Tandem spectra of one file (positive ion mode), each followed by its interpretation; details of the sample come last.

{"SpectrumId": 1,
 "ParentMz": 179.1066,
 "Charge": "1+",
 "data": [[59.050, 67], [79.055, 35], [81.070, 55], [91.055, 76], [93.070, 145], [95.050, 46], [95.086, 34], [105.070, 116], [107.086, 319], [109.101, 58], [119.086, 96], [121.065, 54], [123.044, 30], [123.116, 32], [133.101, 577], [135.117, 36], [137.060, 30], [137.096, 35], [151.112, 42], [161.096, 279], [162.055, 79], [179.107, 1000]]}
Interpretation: Ion formula C11H15O2+; adduct and structure open. It comes off at 5.7 min.
Peak formulas, by exact mass: 179.107 = precursor; 161.096 = C11H13O+ (loss of H2O); 151.112 = C10H15O+ (loss of CO); 137.096 = C9H13O+ (loss of C2H2O); 137.060 = C8H9O2+ (loss of C3H6); 135.117 = C10H15+ (loss of CO2); 133.101 = C10H13+ (loss of CH2O2); 123.116 = C9H15+ (loss of C2O2); 123.044 = C7H7O2+ (loss of C4H8); 121.065 = C8H9O+ (loss of C3H6O); 119.086 = C9H11+ (loss of C2H4O2); 109.101 = C8H13+ (loss of C3H2O2); 107.086 = C8H11+ (loss of C3H4O2); 105.070 = C8H9+ (loss of C3H6O2); 95.086 = C7H11+ (loss of C4H4O2); 95.050 = C6H7O+ (loss of C5H8O); 93.070 = C7H9+ (loss of C4H6O2); 91.055 = C7H7+ (loss of C4H8O2); 81.070 = C6H9+ (loss of C5H6O2); 79.055 = C6H7+; 59.050 = C3H7O+

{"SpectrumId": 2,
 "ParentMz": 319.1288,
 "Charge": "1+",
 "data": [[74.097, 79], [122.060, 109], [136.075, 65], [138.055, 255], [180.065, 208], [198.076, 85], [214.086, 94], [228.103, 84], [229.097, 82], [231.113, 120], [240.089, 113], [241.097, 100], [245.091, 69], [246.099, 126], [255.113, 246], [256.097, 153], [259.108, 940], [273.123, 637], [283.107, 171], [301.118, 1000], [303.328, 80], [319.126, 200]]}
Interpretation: C16H19N2O5+; most likely C16H18N2O5 as [M+H]+. No structure assigned. It comes off at 5.6 min.
Peak formulas, by exact mass: 319.126 = precursor; 301.118 = C16H17N2O4+ (loss of H2O); 273.123 = C15H17N2O3+ (loss of CH2O2); 259.108 = C14H15N2O3+ (loss of C2H4O2); 256.097 = C15H14NO3+ (loss of CH5NO2); 255.113 = C15H15N2O2+ (loss of CH2O2 + H2O); 240.089 = C14H12N2O2+•; 231.113 = C13H15N2O2+ (loss of C3H4O3); 229.097 = C13H13N2O2+ (loss of C3H6O3); 228.103 = C14H14NO2+ (loss of C2H5NO3); 214.086 = C13H12NO2+; 198.076 = C9H12NO4+; 180.065 = C9H10NO3+; 138.055 = C7H8NO2+; 136.075 = C8H10NO+; 122.060 = C7H8NO+; 74.097 = C4H12N+

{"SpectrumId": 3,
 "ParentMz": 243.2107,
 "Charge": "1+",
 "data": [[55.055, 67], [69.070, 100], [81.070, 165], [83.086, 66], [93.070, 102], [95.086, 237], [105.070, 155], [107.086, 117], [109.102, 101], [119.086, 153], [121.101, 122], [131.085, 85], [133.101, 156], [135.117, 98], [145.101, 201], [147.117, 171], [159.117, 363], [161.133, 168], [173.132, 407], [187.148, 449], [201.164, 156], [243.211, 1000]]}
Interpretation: Ion formula C18H27+; adduct and structure open. It comes off at 5.9 min.
Candidates for C18H28O [M+H-H2O]+, with the chance of each: CCC=CCC=CCC=CC=CC(O)CC=CCC (in silico): 0.04; CCC=CCC=CC=CC(O)CC=CCC=CCC (in silico): 0.03; CCC=CCC=CCC=CCC=CC=CC(O)CC (in silico): 0.03; none of these: 0.90
Peak formulas, by exact mass: 243.211 = precursor; 201.164 = C15H21+ (loss of C3H6); 187.148 = C14H19+ (loss of C4H8); 173.132 = C13H17+ (loss of C5H10); 161.133 = C12H17+ (loss of C6H10); 159.117 = C12H15+ (loss of C6H12); 147.117 = C11H15+ (loss of C7H12); 145.101 = C11H13+ (loss of C7H14); 135.117 = C10H15+; 133.101 = C10H13+; 131.085 = C10H11+; 121.101 = C9H13+; 119.086 = C9H11+; 109.102 = C8H13+; 107.086 = C8H11+; 105.070 = C8H9+; 95.086 = C7H11+; 93.070 = C7H9+; 83.086 = C6H11+; 81.070 = C6H9+; 69.070 = C5H9+; 55.055 = C4H7+

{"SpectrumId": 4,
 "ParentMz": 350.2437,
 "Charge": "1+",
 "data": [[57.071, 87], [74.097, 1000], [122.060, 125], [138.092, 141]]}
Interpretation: Formula only (level 4): C19H31N3O3, [M+H]+. It comes off at 5.6 min.
Peak formulas, by exact mass: 138.092 = C8H12NO+; 122.060 = C7H8NO+; 74.097 = C4H12N+; 57.071 = C4H9+

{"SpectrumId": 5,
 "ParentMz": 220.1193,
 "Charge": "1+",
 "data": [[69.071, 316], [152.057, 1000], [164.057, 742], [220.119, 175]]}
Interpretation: C10H14N5O+; most likely C10H13N5O as [M+H]+. No structure assigned. It comes off at 5.4 min.
Candidates for C10H13N5O [M+H]+, with the chance of each: 8-oxo-isopentenyladenine, CC(C)=CCNc1ncnc2[nH]c(=O)[nH]c12: 0.42; 6-(3-methylbut-2-enylimino)-3,5-dihydropurin-2-one, CC(C)=CCN=C1NC(=O)NC2=NC=NC21: 0.18; none of these: 0.40
Peak formulas, by exact mass: 220.119 = precursor; 164.057 = C6H6N5O+ (loss of C4H8); 152.057 = C5H6N5O+ (loss of C5H8); 69.071 = C5H9+

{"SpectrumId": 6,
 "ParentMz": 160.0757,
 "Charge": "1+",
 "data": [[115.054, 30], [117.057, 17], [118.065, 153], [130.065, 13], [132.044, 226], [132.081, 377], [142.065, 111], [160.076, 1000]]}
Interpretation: Ion formula C10H10NO+; adduct and structure open. May be an in-source fragment. It comes off at 5.4 min.
Peak formulas, by exact mass: 160.076 = precursor; 142.065 = C10H8N+ (loss of H2O); 132.081 = C9H10N+ (loss of CO); 132.044 = C8H6NO+ (loss of C2H4); 118.065 = C8H8N+ (loss of C2H2O); 115.054 = C9H7+ (loss of CH3NO)

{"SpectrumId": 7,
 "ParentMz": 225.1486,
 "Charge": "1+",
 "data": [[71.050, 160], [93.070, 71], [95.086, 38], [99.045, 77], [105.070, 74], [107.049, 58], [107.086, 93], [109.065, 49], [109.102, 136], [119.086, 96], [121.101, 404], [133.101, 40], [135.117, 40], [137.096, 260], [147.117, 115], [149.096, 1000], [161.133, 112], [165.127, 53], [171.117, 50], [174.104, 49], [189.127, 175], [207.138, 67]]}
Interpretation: C13H21O3+; most likely C13H20O3 as [M+H]+. No structure assigned. It comes off at 5.9 min.
Peak formulas, by exact mass: 207.138 = C13H19O2+ (loss of H2O); 189.127 = C13H17O+ (loss of 2 H2O); 171.117 = C13H15+ (loss of 3 H2O); 165.127 = C11H17O+ (loss of C2H4O2); 161.133 = C12H17+ (loss of CH2O2 + H2O); 149.096 = C10H13O+ (loss of C3H8O2); 147.117 = C11H15+ (loss of C2H6O3); 137.096 = C9H13O+ (loss of C4H8O2); 121.101 = C9H13+; 119.086 = C9H11+; 109.102 = C8H13+; 109.065 = C7H9O+; 107.086 = C8H11+; 107.049 = C7H7O+; 105.070 = C8H9+; 99.045 = C5H7O2+; 93.070 = C7H9+; 71.050 = C4H7O+

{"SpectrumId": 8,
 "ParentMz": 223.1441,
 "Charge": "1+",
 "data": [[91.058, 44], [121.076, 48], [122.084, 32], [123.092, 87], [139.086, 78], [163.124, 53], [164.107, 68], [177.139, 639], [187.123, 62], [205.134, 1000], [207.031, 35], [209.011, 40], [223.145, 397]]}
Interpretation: Ion formula C12H19N2O2+; adduct and structure open. It comes off at 5.9 min.
Peak formulas, by exact mass: 223.145 = precursor; 205.134 = C12H17N2O+ (loss of H2O); 187.123 = C12H15N2+ (loss of 2 H2O); 177.139 = C11H17N2+ (loss of CH2O2); 164.107 = C10H14NO+ (loss of C2H5NO); 163.124 = C10H15N2+ (loss of C2H4O2); 139.086 = C7H11N2O+ (loss of C5H8O); 123.092 = C7H11N2+; 121.076 = C7H9N2+

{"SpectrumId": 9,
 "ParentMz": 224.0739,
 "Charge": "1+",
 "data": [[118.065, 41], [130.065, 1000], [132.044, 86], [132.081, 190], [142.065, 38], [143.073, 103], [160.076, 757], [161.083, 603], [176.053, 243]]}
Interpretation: C11H14NO2S+; most likely C11H13NO2S as [M+H]+. No structure assigned. It comes off at 5.4 min.
Candidates for C11H13NO2S [M+H]+, with the chance of each: C[S+]([O-])n1cc(CCO)c2ccccc21 (in silico): 0.19; none of these: 0.81
Peak formulas, by exact mass: 176.053 = C10H10NS+ (loss of CH4O2); 161.083 = C10H11NO+•; 160.076 = C10H10NO+ (loss of CH4OS); 143.073 = C10H9N+•; 132.081 = C9H10N+ (loss of C2H4O2S); 132.044 = C8H6NO+ (loss of C3H8OS); 130.065 = C9H8N+ (loss of C2H6O2S); 118.065 = C8H8N+

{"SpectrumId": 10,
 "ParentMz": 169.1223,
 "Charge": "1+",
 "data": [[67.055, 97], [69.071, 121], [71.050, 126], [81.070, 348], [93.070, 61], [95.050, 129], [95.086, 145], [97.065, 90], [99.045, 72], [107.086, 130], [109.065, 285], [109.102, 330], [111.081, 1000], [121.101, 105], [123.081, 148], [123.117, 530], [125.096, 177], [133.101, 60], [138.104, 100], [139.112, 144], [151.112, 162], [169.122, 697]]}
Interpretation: C10H17O2+; most likely C10H16O2 as [M+H]+. No structure assigned. It comes off at 5.5 min.
Peak formulas, by exact mass: 169.122 = precursor; 151.112 = C10H15O+ (loss of H2O); 139.112 = C9H15O+ (loss of CH2O); 133.101 = C10H13+ (loss of 2 H2O); 125.096 = C8H13O+ (loss of C2H4O); 123.117 = C9H15+ (loss of CH2O2); 123.081 = C8H11O+ (loss of C2H6O); 121.101 = C9H13+ (loss of CH4O2); 111.081 = C7H11O+ (loss of C3H6O); 109.102 = C8H13+ (loss of C2H4O2); 109.065 = C7H9O+ (loss of C3H8O); 107.086 = C8H11+ (loss of C2H6O2); 99.045 = C5H7O2+ (loss of C5H10); 97.065 = C6H9O+ (loss of C4H8O); 95.086 = C7H11+ (loss of C3H6O2); 95.050 = C6H7O+ (loss of C4H10O); 93.070 = C7H9+ (loss of C3H8O2); 81.070 = C6H9+ (loss of C4H8O2); 71.050 = C4H7O+ (loss of C6H10O); 69.071 = C5H9+; 67.055 = C5H7+

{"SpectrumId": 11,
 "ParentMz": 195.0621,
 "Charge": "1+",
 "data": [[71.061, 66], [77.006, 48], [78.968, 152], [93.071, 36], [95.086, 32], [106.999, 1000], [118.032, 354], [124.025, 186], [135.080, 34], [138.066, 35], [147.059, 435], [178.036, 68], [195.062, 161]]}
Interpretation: Ion formula C6H15N2OS2+; adduct and structure open. It comes off at 5.5 min.
Peak formulas, by exact mass: 195.062 = precursor; 178.036 = C6H12NOS2+ (loss of NH3); 147.059 = C5H11N2OS+ (loss of CH4S); 124.025 = C3H10NS2+ (loss of C3H5NO); 118.032 = C4H8NOS+ (loss of C2H7NS); 106.999 = C3H7S2+ (loss of C3H8N2O); 78.968 = CH3S2+; 77.006 = C2H5OS+; 71.061 = C3H7N2+

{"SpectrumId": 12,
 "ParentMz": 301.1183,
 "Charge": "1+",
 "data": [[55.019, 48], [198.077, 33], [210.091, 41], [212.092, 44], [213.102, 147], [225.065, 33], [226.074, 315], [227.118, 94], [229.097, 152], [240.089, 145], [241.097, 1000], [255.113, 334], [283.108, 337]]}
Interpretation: C16H17N2O4+; most likely C16H16N2O4 as [M+H]+. No structure assigned. It comes off at 5.8 min.
Candidates for C16H16N2O4 [M+H]+, with the chance of each: C=CC1=C(C)C(=CC2=NC(=O)C(CCC(=O)O)=C2C)NC1=O: 0.13; none of these: 0.87
Peak formulas, by exact mass: 283.108 = C16H15N2O3+ (loss of H2O); 255.113 = C15H15N2O2+ (loss of CH2O2); 241.097 = C14H13N2O2+ (loss of C2H4O2); 240.089 = C14H12N2O2+•; 229.097 = C13H13N2O2+ (loss of C3H4O2); 227.118 = C14H15N2O+ (loss of C2H2O3); 226.074 = C13H10N2O2+•; 213.102 = C13H13N2O+ (loss of C3H4O3); 212.092 = C10H14NO4+ (loss of C6H3N); 210.091 = C14H12NO+ (loss of C2H5NO3); 55.019 = C3H3O+

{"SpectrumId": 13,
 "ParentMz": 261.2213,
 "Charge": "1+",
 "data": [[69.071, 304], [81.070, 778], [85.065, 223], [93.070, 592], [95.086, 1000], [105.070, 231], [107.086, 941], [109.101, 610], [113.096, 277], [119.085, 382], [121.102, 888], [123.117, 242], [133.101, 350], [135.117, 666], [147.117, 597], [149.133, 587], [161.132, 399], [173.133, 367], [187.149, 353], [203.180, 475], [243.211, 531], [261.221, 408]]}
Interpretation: Ion formula C18H29O+; adduct and structure open. Likely class: Fatty Acyls. It comes off at 5.6 min.
Peak formulas, by exact mass: 261.221 = precursor; 243.211 = C18H27+ (loss of H2O); 203.180 = C15H23+ (loss of C3H6O); 187.149 = C14H19+ (loss of C4H10O); 173.133 = C13H17+ (loss of C5H12O); 161.132 = C12H17+; 149.133 = C11H17+; 147.117 = C11H15+; 135.117 = C10H15+; 133.101 = C10H13+; 123.117 = C9H15+; 121.102 = C9H13+; 119.085 = C9H11+; 113.096 = C7H13O+; 109.101 = C8H13+; 107.086 = C8H11+; 105.070 = C8H9+; 95.086 = C7H11+; 93.070 = C7H9+; 85.065 = C5H9O+; 81.070 = C6H9+; 69.071 = C5H9+

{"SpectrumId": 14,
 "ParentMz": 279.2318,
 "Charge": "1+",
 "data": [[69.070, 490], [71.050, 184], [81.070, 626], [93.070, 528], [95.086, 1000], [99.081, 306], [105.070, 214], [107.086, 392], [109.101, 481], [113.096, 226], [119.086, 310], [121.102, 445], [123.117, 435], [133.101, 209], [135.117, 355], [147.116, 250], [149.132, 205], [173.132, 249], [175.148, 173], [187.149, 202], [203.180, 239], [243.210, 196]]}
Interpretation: Ion formula C18H31O2+; adduct and structure open. It comes off at 5.9 min.
Peak formulas, by exact mass: 243.210 = C18H27+ (loss of 2 H2O); 203.180 = C15H23+ (loss of C3H8O2); 175.148 = C13H19+; 149.132 = C11H17+; 147.116 = C11H15+; 135.117 = C10H15+; 133.101 = C10H13+; 123.117 = C9H15+; 121.102 = C9H13+; 119.086 = C9H11+; 113.096 = C7H13O+; 109.101 = C8H13+; 107.086 = C8H11+; 105.070 = C8H9+; 99.081 = C6H11O+; 95.086 = C7H11+; 93.070 = C7H9+; 81.070 = C6H9+; 71.050 = C4H7O+; 69.070 = C5H9+

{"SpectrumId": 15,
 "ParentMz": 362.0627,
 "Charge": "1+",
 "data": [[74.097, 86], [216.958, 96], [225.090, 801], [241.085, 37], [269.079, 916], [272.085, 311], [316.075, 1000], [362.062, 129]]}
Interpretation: C16H16N3O3S2+ fits the precursor and fragments; [M+H]+ of C16H15N3O3S2. Structure not assigned. It comes off at 5.9 min.
Peak formulas, by exact mass: 362.062 = precursor; 316.075 = C15H14N3O3S+ (loss of CH2S); 272.085 = C14H14N3OS+ (loss of C2H2O2S); 269.079 = C14H11N3O3+•; 225.090 = C13H11N3O+•

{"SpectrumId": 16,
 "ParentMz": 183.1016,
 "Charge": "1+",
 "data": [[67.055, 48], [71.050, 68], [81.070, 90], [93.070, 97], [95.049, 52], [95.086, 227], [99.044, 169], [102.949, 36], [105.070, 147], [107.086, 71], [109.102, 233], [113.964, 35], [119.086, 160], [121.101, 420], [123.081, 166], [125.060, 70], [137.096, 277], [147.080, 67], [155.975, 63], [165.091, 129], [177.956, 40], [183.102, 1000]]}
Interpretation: Ion formula C10H15O3+; adduct and structure open. It comes off at 5.8 min.
Peak formulas, by exact mass: 183.102 = precursor; 165.091 = C10H13O2+ (loss of H2O); 147.080 = C10H11O+ (loss of 2 H2O); 137.096 = C9H13O+ (loss of CH2O2); 125.060 = C7H9O2+ (loss of C3H6O); 123.081 = C8H11O+ (loss of C2H4O2); 121.101 = C9H13+ (loss of CH2O3); 119.086 = C9H11+ (loss of CH2O2 + H2O); 109.102 = C8H13+ (loss of C2H2O3); 107.086 = C8H11+ (loss of C2H4O3); 105.070 = C8H9+ (loss of C2H6O3); 99.044 = C5H7O2+ (loss of C5H8O); 95.086 = C7H11+ (loss of C3H4O3); 95.049 = C6H7O+ (loss of C4H8O2); 93.070 = C7H9+ (loss of C3H6O3); 81.070 = C6H9+; 71.050 = C4H7O+; 67.055 = C5H7+

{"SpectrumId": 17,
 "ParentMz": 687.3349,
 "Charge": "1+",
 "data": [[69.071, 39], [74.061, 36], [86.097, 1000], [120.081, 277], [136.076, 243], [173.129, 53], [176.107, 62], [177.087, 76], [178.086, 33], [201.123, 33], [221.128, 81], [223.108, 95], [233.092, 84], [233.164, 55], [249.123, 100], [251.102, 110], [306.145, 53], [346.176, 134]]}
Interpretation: Ion formula C33H47N6O10+; adduct and structure open. It comes off at 5.4 min.
Peak formulas, by exact mass: 346.176 = C16H22N6O3+•; 306.145 = C15H20N3O4+; 251.102 = C12H15N2O4+; 249.123 = C13H17N2O3+; 233.092 = C12H13N2O3+; 223.108 = C11H15N2O3+; 221.128 = C12H17N2O2+; 177.087 = C6H13N2O4+; 176.107 = C11H14NO+; 173.129 = C8H17N2O2+; 136.076 = C8H10NO+; 120.081 = C8H10N+; 86.097 = C5H12N+

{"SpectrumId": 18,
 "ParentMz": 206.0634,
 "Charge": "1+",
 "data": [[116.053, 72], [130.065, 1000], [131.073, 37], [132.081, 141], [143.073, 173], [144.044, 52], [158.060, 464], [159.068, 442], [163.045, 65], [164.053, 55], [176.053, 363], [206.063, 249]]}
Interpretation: C11H12NOS+; most likely C11H11NOS as [M+H]+. No structure assigned. It comes off at 5.3 min.
Candidates for C11H11NOS [M+H]+, with the chance of each: CSC(C=O)c1c[nH]c2ccccc12 (in silico): 0.09; CSc1[nH]c2ccccc2c1CC=O (in silico): 0.05; S-methyl 2-(1H-indol-3-yl)ethanethioate, CSC(=O)Cc1c[nH]c2ccccc12: 0.05; none of these: 0.81
Peak formulas, by exact mass: 206.063 = precursor; 176.053 = C10H10NS+ (loss of CH2O); 164.053 = C9H10NS+ (loss of C2H2O); 159.068 = C10H9NO+•; 158.060 = C10H8NO+ (loss of CH4S); 144.044 = C9H6NO+ (loss of C2H6S); 143.073 = C10H9N+•; 132.081 = C9H10N+ (loss of C2H2OS); 130.065 = C9H8N+ (loss of C2H4OS)

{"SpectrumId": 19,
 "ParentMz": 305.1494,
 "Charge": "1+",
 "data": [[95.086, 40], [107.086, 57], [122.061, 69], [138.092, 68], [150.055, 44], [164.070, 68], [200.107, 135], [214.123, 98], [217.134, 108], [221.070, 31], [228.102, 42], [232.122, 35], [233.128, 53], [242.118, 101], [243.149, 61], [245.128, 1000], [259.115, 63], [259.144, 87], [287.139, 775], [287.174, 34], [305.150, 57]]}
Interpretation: C16H21N2O4+; most likely C16H20N2O4 as [M+H]+. No structure assigned. It comes off at 5.4 min.
Candidates for C16H20N2O4 [M+H]+, with the chance of each: CCC1=C(C=C2NC(=O)C(CCC(=O)O)=C2C)NC(=O)C1C: 0.15; CCC1C(=O)NC(C=C2NC(=O)C(CCC(=O)O)=C2C)=C1C: 0.14; none of these: 0.71
Peak formulas, by exact mass: 305.150 = precursor; 259.144 = C15H19N2O2+ (loss of CH2O2); 245.128 = C14H17N2O2+ (loss of C2H4O2); 242.118 = C15H16NO2+ (loss of CH5NO2); 233.128 = C13H17N2O2+ (loss of C3H4O2); 228.102 = C14H14NO2+ (loss of C2H7NO2); 217.134 = C13H17N2O+ (loss of C3H4O3); 214.123 = C14H16NO+ (loss of C2H5NO3); 200.107 = C13H14NO+; 150.055 = C8H8NO2+; 138.092 = C8H12NO+; 122.061 = C7H8NO+; 107.086 = C8H11+; 95.086 = C7H11+

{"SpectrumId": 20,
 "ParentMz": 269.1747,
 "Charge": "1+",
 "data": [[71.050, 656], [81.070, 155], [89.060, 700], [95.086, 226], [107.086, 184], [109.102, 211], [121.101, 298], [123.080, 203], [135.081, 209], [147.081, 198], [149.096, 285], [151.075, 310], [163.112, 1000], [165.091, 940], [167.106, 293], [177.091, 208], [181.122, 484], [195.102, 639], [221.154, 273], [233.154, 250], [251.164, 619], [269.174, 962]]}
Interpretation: Ion formula C15H25O4+; adduct and structure open. It comes off at 5.7 min.
Peak formulas, by exact mass: 269.174 = precursor; 251.164 = C15H23O3+ (loss of H2O); 233.154 = C15H21O2+ (loss of 2 H2O); 221.154 = C14H21O2+ (loss of CH4O2); 195.102 = C11H15O3+ (loss of C4H10O); 181.122 = C11H17O2+ (loss of C4H8O2); 167.106 = C10H15O2+; 165.091 = C10H13O2+; 163.112 = C11H15O+; 151.075 = C9H11O2+; 149.096 = C10H13O+; 147.081 = C10H11O+; 135.081 = C9H11O+; 123.080 = C8H11O+; 121.101 = C9H13+; 109.102 = C8H13+; 107.086 = C8H11+; 95.086 = C7H11+; 81.070 = C6H9+; 71.050 = C4H7O+

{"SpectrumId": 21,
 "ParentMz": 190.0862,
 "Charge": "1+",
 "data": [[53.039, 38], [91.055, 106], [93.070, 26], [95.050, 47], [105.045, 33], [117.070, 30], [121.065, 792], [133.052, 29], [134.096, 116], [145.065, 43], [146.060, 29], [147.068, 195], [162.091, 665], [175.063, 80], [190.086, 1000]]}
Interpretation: Ion formula C11H12NO2+; adduct and structure open. It comes off at 5.9 min.
Peak formulas, by exact mass: 190.086 = precursor; 175.063 = C10H9NO2+•; 162.091 = C10H12NO+ (loss of CO); 147.068 = C9H9NO+•; 145.065 = C10H9O+ (loss of CH3NO); 134.096 = C9H12N+ (loss of C2O2); 121.065 = C8H9O+ (loss of C3H3NO); 95.050 = C6H7O+ (loss of C5H5NO); 91.055 = C7H7+ (loss of C4H5NO2); 53.039 = C4H5+

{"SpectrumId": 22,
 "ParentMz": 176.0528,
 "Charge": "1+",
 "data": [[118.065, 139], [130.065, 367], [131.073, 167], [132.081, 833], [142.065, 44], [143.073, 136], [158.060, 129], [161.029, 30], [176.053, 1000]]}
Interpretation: Ion formula C10H10NS+; adduct and structure open. It comes off at 5.4 min.
Peak formulas, by exact mass: 176.053 = precursor; 143.073 = C10H9N+•; 142.065 = C10H8N+ (loss of H2S); 132.081 = C9H10N+ (loss of CS); 131.073 = C9H9N+•; 130.065 = C9H8N+ (loss of CH2S); 118.065 = C8H8N+ (loss of C2H2S)

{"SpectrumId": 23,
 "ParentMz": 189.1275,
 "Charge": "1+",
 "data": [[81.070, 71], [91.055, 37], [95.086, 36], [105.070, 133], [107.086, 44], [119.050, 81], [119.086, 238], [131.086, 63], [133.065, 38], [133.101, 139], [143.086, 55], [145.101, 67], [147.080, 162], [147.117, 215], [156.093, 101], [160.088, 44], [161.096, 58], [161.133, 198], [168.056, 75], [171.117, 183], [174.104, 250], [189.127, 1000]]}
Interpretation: Ion formula C13H17O+; adduct and structure open. It comes off at 5.9 min.
Peak formulas, by exact mass: 189.127 = precursor; 174.104 = C12H14O+•; 171.117 = C13H15+ (loss of H2O); 161.133 = C12H17+ (loss of CO); 161.096 = C11H13O+ (loss of C2H4); 160.088 = C11H12O+•; 156.093 = C12H12+•; 147.117 = C11H15+ (loss of C2H2O); 147.080 = C10H11O+ (loss of C3H6); 145.101 = C11H13+ (loss of C2H4O); 143.086 = C11H11+ (loss of C2H6O); 133.101 = C10H13+ (loss of C3H4O); 133.065 = C9H9O+ (loss of C4H8); 131.086 = C10H11+ (loss of C3H6O); 119.086 = C9H11+ (loss of C4H6O); 119.050 = C8H7O+ (loss of C5H10); 107.086 = C8H11+ (loss of C5H6O); 105.070 = C8H9+ (loss of C5H8O); 95.086 = C7H11+ (loss of C6H6O); 91.055 = C7H7+ (loss of C6H10O); 81.070 = C6H9+

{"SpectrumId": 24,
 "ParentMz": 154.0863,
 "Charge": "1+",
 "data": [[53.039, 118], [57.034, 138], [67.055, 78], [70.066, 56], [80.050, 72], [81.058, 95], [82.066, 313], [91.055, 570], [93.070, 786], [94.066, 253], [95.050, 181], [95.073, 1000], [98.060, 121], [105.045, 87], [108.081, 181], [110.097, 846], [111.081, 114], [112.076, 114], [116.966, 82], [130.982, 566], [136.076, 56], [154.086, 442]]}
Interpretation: Ion formula C8H12NO2+; adduct and structure open. It comes off at 5.5 min.
Peak formulas, by exact mass: 154.086 = precursor; 136.076 = C8H10NO+ (loss of H2O); 112.076 = C6H10NO+ (loss of C2H2O); 111.081 = C7H11O+ (loss of HNCO); 110.097 = C7H12N+ (loss of CO2); 108.081 = C7H10N+ (loss of CH2O2); 98.060 = C5H8NO+ (loss of C3H4O); 95.050 = C6H7O+ (loss of C2H5NO); 94.066 = C6H8N+ (loss of C2H4O2); 93.070 = C7H9+ (loss of CH3NO2); 91.055 = C7H7+ (loss of CH5NO2); 82.066 = C5H8N+ (loss of C3H4O2); 80.050 = C5H6N+ (loss of C3H6O2); 70.066 = C4H8N+ (loss of C4H4O2); 67.055 = C5H7+ (loss of C3H5NO2); 57.034 = C3H5O+ (loss of C5H7NO); 53.039 = C4H5+

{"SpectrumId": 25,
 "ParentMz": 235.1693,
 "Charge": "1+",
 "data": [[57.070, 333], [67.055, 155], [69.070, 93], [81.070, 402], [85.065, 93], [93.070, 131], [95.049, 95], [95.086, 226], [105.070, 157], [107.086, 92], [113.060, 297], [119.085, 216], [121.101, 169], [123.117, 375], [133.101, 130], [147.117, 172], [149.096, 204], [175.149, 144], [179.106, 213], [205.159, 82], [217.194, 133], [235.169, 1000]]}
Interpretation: Ion formula C15H23O2+; adduct and structure open. It comes off at 5.7 min.
Candidates for C15H22O2 [M+H]+, with the chance of each: Polygodial, CC1(C)CCCC2(C)C(C=O)C(C=O)=CCC12: 0.12; none of these: 0.88
Peak formulas, by exact mass: 235.169 = precursor; 205.159 = C14H21O+ (loss of CH2O); 179.106 = C11H15O2+ (loss of C4H8); 175.149 = C13H19+ (loss of C2H4O2); 149.096 = C10H13O+ (loss of C5H10O); 147.117 = C11H15+ (loss of C4H8O2); 133.101 = C10H13+; 123.117 = C9H15+; 121.101 = C9H13+; 119.085 = C9H11+; 113.060 = C6H9O2+; 107.086 = C8H11+; 105.070 = C8H9+; 95.086 = C7H11+; 95.049 = C6H7O+; 93.070 = C7H9+; 85.065 = C5H9O+; 81.070 = C6H9+; 69.070 = C5H9+; 67.055 = C5H7+; 57.070 = C4H9+

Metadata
Organism: Phormidium molle SAG 26.99
Acquired on: Q Exactive HF
Run details: extract: solid-phase extraction of supernatant; method: C18 reverse phase, positive ESI, Q Exactive HF; material: culture supernatant (SPE)
Title: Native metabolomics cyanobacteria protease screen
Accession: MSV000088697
